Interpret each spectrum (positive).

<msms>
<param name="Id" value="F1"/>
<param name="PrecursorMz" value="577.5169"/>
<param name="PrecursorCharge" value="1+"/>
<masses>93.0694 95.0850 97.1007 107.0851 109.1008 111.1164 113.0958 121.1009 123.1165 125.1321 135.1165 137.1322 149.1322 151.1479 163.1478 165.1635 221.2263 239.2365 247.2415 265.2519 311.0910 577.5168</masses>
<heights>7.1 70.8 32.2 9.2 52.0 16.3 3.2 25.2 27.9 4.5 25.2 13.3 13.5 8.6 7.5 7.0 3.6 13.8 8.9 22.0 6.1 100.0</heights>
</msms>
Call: The ion is C37H69O4+. Retention 17.7 min.
Annotated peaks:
  93.0694 = C7H9+
  95.0850 = C7H11+
  97.1007 = C7H13+
  107.0851 = C8H11+
  109.1008 = C8H13+
  111.1164 = C8H15+
  113.0958 = C7H13O+
  121.1009 = C9H13+
  123.1165 = C9H15+
  125.1321 = C9H17+
  135.1165 = C10H15+
  137.1322 = C10H17+
  149.1322 = C11H17+
  151.1479 = C11H19+
  163.1478 = C12H19+
  165.1635 = C12H21+
  221.2263 = C16H29+
  239.2365 = C16H31O+
  247.2415 = C18H31+
  265.2519 = C18H33O+
  577.5168 = precursor

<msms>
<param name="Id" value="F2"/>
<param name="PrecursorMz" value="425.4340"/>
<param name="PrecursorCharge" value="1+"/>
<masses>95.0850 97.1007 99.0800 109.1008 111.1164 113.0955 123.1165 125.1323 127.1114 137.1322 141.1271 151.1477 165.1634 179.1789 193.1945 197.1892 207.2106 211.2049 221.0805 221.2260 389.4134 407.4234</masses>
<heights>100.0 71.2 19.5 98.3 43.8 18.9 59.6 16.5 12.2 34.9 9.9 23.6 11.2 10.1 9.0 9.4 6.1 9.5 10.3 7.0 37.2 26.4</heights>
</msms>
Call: C28H57O2+; most likely C28H56O2 as [M+H]+. No structure assigned. Retention 18.0 min.
Annotated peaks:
  95.0850 = C7H11+
  97.1007 = C7H13+
  99.0800 = C6H11O+
  109.1008 = C8H13+
  111.1164 = C8H15+
  113.0955 = C7H13O+
  123.1165 = C9H15+
  125.1323 = C9H17+
  127.1114 = C8H15O+
  137.1322 = C10H17+
  141.1271 = C9H17O+
  151.1477 = C11H19+
  165.1634 = C12H21+
  179.1789 = C13H23+
  193.1945 = C14H25+
  197.1892 = C13H25O+
  207.2106 = C15H27+
  211.2049 = C14H27O+
  221.2260 = C16H29+
  389.4134 = C28H53+ (loss of 2 H2O)
  407.4234 = C28H55O+ (loss of H2O)

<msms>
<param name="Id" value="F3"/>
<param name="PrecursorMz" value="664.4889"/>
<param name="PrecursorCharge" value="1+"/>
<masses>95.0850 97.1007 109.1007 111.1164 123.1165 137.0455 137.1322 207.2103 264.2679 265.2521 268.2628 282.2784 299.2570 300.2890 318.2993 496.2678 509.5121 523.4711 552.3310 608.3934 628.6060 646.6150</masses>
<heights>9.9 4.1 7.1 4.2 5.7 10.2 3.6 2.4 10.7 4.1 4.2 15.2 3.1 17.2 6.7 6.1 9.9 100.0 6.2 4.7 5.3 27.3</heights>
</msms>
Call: Lipid: PE 30:0 (C35H70NO8P, [M+H]+). Retention 18.4 min.
Annotated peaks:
  95.0850 = C7H11+
  97.1007 = C7H13+
  109.1007 = C8H13+
  111.1164 = C8H15+
  123.1165 = C9H15+
  264.2679 = C18H34N+
  265.2521 = C18H33O+
  268.2628 = C17H34NO+
  282.2784 = C18H36NO+
  300.2890 = C18H38NO2+
  318.2993 = C18H40NO3+
  523.4711 = C33H63O4+

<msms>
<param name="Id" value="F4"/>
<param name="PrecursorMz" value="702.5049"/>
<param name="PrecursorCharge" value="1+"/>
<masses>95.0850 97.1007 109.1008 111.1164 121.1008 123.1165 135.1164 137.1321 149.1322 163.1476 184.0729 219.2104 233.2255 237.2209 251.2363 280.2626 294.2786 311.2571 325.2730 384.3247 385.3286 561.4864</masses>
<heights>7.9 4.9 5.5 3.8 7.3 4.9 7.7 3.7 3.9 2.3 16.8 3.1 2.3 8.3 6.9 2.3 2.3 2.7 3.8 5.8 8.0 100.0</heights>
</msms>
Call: The ion is C38H73NO8P+. Retention 18.4 min.
Annotated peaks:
  95.0850 = C7H11+
  97.1007 = C7H13+
  109.1008 = C8H13+
  121.1008 = C9H13+
  123.1165 = C9H15+
  135.1164 = C10H15+
  184.0729 = C5H15NO4P+
  237.2209 = C16H29O+
  251.2363 = C17H31O+
  384.3247 = C26H42NO+
  385.3286 = C23H45O4+
  561.4864 = C36H65O4+

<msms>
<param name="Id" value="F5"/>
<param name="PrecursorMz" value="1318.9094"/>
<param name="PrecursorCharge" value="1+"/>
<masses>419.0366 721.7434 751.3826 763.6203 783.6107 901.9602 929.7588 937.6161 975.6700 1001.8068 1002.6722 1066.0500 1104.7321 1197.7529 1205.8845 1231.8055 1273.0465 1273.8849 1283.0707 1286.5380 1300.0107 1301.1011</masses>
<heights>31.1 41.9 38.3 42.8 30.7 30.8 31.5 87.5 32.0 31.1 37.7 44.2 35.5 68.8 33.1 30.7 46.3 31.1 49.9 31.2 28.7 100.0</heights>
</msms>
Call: Unassigned. Retention 18.5 min.

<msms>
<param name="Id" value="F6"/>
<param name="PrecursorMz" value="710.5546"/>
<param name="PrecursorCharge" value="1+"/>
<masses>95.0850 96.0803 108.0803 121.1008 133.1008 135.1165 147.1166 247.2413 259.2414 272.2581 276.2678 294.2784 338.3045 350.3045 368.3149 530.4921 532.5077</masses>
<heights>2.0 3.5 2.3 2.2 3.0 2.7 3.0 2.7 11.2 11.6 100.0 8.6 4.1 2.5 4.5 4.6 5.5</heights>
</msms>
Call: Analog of HexCer 34:3;O2; mass difference +14.0157, +CH2. 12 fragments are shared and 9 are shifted. Ion C41H76NO8+, neutral C41H75NO8. Suggests one more CH2 (methylated form or homolog). The link is tentative. Retention 18.5 min.
Annotated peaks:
  108.0803 = C7H10N+
  121.1008 = C9H13+
  133.1008 = C10H13+
  135.1165 = C10H15+
  147.1166 = C11H15+
  247.2413 = C18H31+
  259.2414 = C19H31+
  272.2581 = C16H34NO2+
  276.2678 = C19H34N+
  294.2784 = C19H36NO+
  338.3045 = C21H40NO2+
  350.3045 = C22H40NO2+
  368.3149 = C22H42NO3+
  530.4921 = C35H64NO2+
  532.5077 = C35H66NO2+

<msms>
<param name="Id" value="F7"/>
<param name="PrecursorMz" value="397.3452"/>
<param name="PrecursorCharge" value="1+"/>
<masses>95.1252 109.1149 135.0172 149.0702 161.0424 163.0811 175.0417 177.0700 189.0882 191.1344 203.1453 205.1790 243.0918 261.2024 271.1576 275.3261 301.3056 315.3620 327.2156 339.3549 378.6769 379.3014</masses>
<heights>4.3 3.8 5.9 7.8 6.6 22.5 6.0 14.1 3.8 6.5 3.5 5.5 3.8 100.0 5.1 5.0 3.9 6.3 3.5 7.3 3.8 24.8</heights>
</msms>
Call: Not annotated. Retention 18.9 min.

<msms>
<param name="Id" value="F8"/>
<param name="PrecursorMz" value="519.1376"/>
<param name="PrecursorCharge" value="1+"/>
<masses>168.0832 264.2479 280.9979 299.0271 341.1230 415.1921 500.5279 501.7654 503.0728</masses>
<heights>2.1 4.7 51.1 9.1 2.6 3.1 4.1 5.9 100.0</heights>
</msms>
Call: Unassigned. Retention 19.1 min.

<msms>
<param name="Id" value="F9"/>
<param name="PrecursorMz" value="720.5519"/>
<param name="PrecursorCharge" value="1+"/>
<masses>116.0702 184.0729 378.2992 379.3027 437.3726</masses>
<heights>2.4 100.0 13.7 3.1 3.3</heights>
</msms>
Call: [M+H]+ of PC 31:0, C39H78NO8P (rule-based lipid annotation). Retention 19.4 min.
Annotated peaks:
  184.0729 = C5H15NO4P+
  378.2992 = C23H40NO3+

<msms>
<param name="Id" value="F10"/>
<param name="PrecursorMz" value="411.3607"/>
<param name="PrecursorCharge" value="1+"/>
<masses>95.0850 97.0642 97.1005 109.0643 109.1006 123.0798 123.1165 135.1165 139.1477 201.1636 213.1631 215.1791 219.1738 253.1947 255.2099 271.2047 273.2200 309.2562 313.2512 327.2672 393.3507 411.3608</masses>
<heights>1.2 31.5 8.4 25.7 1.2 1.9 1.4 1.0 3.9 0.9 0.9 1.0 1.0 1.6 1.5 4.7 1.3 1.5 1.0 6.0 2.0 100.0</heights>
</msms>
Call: C29H47O+; most likely C29H46O as [M+H]+. No structure assigned. Retention 19.5 min.
Annotated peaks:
  97.0642 = C6H9O+
  97.1005 = C7H13+
  109.0643 = C7H9O+
  123.0798 = C8H11O+
  123.1165 = C9H15+
  139.1477 = C10H19+
  253.1947 = C19H25+
  255.2099 = C19H27+
  271.2047 = C19H27O+
  273.2200 = C19H29O+
  309.2562 = C23H33+
  327.2672 = C23H35O+ (loss of C6H12)
  393.3507 = C29H45+ (loss of H2O)
  411.3608 = precursor
Candidates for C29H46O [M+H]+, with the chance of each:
  Stigmasta-4,22-dien-3-one, CCC(C=CC(C)C1CCC2C3CCC4=CC(=O)CCC4(C)C3CCC12C)C(C)C 43%
  C=C(C)C(C)(C)CCC(C)C1CCC2C3CCC4=CC(=O)CCC4(C)C3CCC12C 4%
  CCC(=CCC(C)C)C(C)C1CCC2C3CCC4=CC(=O)CCC4(C)C3CCC12C 3%
  not listed 50%

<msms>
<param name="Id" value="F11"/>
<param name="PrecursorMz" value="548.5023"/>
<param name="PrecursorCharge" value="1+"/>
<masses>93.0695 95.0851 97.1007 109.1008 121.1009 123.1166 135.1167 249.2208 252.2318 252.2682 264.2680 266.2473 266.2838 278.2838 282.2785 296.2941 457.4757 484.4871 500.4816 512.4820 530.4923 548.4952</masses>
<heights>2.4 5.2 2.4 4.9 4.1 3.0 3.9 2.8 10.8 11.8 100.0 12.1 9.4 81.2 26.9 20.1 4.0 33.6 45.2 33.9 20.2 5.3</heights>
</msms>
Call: Level 3: Cer 35:3;O2 | C35H65NO3 | [M+H]+. Retention 20.2 min.
Annotated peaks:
  95.0851 = C7H11+
  109.1008 = C8H13+
  121.1009 = C9H13+
  252.2318 = C16H30NO+
  252.2682 = C17H34N+
  264.2680 = C18H34N+
  266.2473 = C17H32NO+
  266.2838 = C18H36N+
  278.2838 = C19H36N+
  282.2785 = C18H36NO+
  296.2941 = C19H38NO+
  484.4871 = C34H62N+ (loss of CH2O2 + H2O)
  500.4816 = C34H62NO+ (loss of CH4O2)
  512.4820 = C35H62NO+ (loss of 2 H2O)
  530.4923 = C35H64NO2+ (loss of H2O)

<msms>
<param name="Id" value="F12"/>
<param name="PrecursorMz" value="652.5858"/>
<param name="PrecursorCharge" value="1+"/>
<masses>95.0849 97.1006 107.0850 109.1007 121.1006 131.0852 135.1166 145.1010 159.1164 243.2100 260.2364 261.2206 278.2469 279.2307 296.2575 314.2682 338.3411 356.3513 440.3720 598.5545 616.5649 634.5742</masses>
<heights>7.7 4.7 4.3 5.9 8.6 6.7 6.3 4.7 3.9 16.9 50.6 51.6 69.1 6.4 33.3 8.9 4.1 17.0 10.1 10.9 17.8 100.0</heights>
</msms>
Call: C40H78NO5+; most likely C40H77NO5 as [M+H]+. No structure assigned. Retention 20.5 min.
Annotated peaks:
  95.0849 = C7H11+
  97.1006 = C7H13+
  107.0850 = C8H11+
  109.1007 = C8H13+
  121.1006 = C9H13+
  131.0852 = C10H11+
  135.1166 = C10H15+
  145.1010 = C11H13+
  243.2100 = C18H27+
  260.2364 = C18H30N+
  261.2206 = C18H29O+
  278.2469 = C18H32NO+
  279.2307 = C18H31O2+
  296.2575 = C18H34NO2+
  314.2682 = C18H36NO3+
  338.3411 = C22H44NO+
  356.3513 = C22H46NO2+
  440.3720 = C26H50NO4+
  598.5545 = C40H72NO2+ (loss of 3 H2O)
  616.5649 = C40H74NO3+ (loss of 2 H2O)
  634.5742 = C40H76NO4+ (loss of H2O)

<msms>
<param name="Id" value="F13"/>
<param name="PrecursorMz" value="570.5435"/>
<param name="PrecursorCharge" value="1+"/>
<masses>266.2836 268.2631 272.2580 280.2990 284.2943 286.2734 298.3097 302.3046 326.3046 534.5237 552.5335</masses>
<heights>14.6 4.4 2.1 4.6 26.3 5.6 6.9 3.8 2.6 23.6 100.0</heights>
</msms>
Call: C35H72NO4+; most likely C35H71NO4 as [M+H]+. No structure assigned. Retention 20.6 min.
Annotated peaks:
  266.2836 = C18H36N+
  268.2631 = C17H34NO+
  280.2990 = C19H38N+
  284.2943 = C18H38NO+
  286.2734 = C17H36NO2+
  298.3097 = C19H40NO+
  534.5237 = C35H68NO2+ (loss of 2 H2O)
  552.5335 = C35H70NO3+ (loss of H2O)

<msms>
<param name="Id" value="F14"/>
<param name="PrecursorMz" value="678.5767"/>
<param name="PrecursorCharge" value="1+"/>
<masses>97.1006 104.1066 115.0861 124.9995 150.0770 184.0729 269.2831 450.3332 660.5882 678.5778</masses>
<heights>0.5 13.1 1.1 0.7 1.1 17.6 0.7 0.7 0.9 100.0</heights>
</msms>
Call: C38H81NO6P+; most likely C38H80NO6P as [M+H]+. No structure assigned. Retention 20.7 min.
Annotated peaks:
  104.1066 = C5H14NO+
  184.0729 = C5H15NO4P+
  450.3332 = C23H49NO5P+
  678.5778 = precursor

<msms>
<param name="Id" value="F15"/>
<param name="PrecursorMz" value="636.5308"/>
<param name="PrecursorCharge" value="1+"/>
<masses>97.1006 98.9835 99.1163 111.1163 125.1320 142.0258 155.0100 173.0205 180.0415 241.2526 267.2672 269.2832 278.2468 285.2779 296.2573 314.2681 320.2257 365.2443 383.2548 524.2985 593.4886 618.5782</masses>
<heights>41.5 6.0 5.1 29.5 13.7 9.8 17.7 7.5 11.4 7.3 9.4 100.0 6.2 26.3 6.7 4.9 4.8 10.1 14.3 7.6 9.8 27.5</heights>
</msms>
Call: [M+H]+ of PE O-30:0, C35H74NO6P. Retention 21.2 min.
Annotated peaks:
  97.1006 = C7H13+
  98.9835 = H4O4P+
  99.1163 = C7H15+
  111.1163 = C8H15+
  125.1320 = C9H17+
  142.0258 = C2H9NO4P+
  155.0100 = C3H8O5P+
  173.0205 = C3H10O6P+
  180.0415 = C5H11NO4P+
  241.2526 = C16H33O+
  267.2672 = C18H35O+
  269.2832 = C18H37O+
  278.2468 = C18H32NO+
  285.2779 = C18H37O2+
  296.2573 = C18H34NO2+
  314.2681 = C18H36NO3+
  365.2443 = C18H38O5P+
  383.2548 = C18H40O6P+
  593.4886 = C33H70O6P+ (loss of C2H5N)

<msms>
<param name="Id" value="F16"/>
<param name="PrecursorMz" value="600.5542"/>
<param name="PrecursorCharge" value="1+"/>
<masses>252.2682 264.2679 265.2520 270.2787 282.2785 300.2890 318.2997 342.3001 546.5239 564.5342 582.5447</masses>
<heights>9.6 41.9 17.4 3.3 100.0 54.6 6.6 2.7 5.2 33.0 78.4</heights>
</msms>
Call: C36H74NO5+; most likely C36H73NO5 as [M+H]+. No structure assigned. Retention 21.3 min.
Annotated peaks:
  252.2682 = C17H34N+
  264.2679 = C18H34N+
  265.2520 = C18H33O+
  282.2785 = C18H36NO+
  300.2890 = C18H38NO2+
  318.2997 = C18H40NO3+
  546.5239 = C36H68NO2+ (loss of 3 H2O)
  564.5342 = C36H70NO3+ (loss of 2 H2O)
  582.5447 = C36H72NO4+ (loss of H2O)

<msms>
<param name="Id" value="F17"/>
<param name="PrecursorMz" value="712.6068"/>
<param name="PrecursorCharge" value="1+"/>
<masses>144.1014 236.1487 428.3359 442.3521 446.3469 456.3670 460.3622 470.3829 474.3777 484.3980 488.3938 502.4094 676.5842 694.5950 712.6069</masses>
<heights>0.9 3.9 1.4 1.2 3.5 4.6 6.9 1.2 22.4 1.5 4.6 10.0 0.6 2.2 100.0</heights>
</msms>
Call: DGTS 32:0, C42H81NO7, [M+H]+; DGTS or DGTA betaine lipid by its class-specific fragments. Retention 21.3 min.
Annotated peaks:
  144.1014 = C7H14NO2+
  236.1487 = C10H22NO5+
  428.3359 = C24H46NO5+
  442.3521 = C25H48NO5+
  446.3469 = C24H48NO6+
  456.3670 = C26H50NO5+
  460.3622 = C25H50NO6+
  470.3829 = C27H52NO5+
  474.3777 = C26H52NO6+
  484.3980 = C28H54NO5+
  488.3938 = C27H54NO6+
  502.4094 = C28H56NO6+
  694.5950 = C42H80NO6+ (loss of H2O)
  712.6069 = precursor

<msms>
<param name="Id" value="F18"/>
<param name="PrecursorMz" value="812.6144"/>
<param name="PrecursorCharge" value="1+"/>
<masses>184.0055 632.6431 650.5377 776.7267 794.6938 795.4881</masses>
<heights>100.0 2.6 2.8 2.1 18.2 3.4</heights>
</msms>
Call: No annotation. Retention 21.4 min.

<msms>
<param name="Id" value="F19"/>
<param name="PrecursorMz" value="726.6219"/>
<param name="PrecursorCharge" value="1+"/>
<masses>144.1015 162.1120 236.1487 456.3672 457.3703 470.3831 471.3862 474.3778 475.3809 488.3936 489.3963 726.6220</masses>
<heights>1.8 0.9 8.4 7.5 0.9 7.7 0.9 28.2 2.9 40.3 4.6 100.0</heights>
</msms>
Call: [M+H]+ of DGTS 33:0, C43H83NO7 (rule-based lipid annotation). Retention 21.9 min.
Annotated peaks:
  144.1015 = C7H14NO2+
  236.1487 = C10H22NO5+
  456.3672 = C26H50NO5+
  470.3831 = C27H52NO5+
  474.3778 = C26H52NO6+
  488.3936 = C27H54NO6+
  726.6220 = precursor

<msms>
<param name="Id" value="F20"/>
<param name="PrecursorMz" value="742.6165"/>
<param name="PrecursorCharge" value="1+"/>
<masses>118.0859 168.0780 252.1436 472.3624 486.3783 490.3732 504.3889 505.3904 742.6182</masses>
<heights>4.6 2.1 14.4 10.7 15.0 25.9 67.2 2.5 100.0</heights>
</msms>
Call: C43H84NO8+; most likely C43H83NO8 as [M+H]+. No structure assigned. Retention 21.9 min.
Annotated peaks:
  118.0859 = C5H12NO2+
  252.1436 = C10H22NO6+
  472.3624 = C26H50NO6+
  486.3783 = C27H52NO6+
  490.3732 = C26H52NO7+
  504.3889 = C27H54NO7+
  742.6182 = precursor

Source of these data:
Source given for the study: soil microbial community
Mass spectrometer: LTQ Orbitrap Velos Pro
Sample: time: 0 min after wet-up; method: LC-MS/MS positive mode, reversed-phase lipidomics; material: arid grassland soil; treatment: dry soil, no rewetting
Project: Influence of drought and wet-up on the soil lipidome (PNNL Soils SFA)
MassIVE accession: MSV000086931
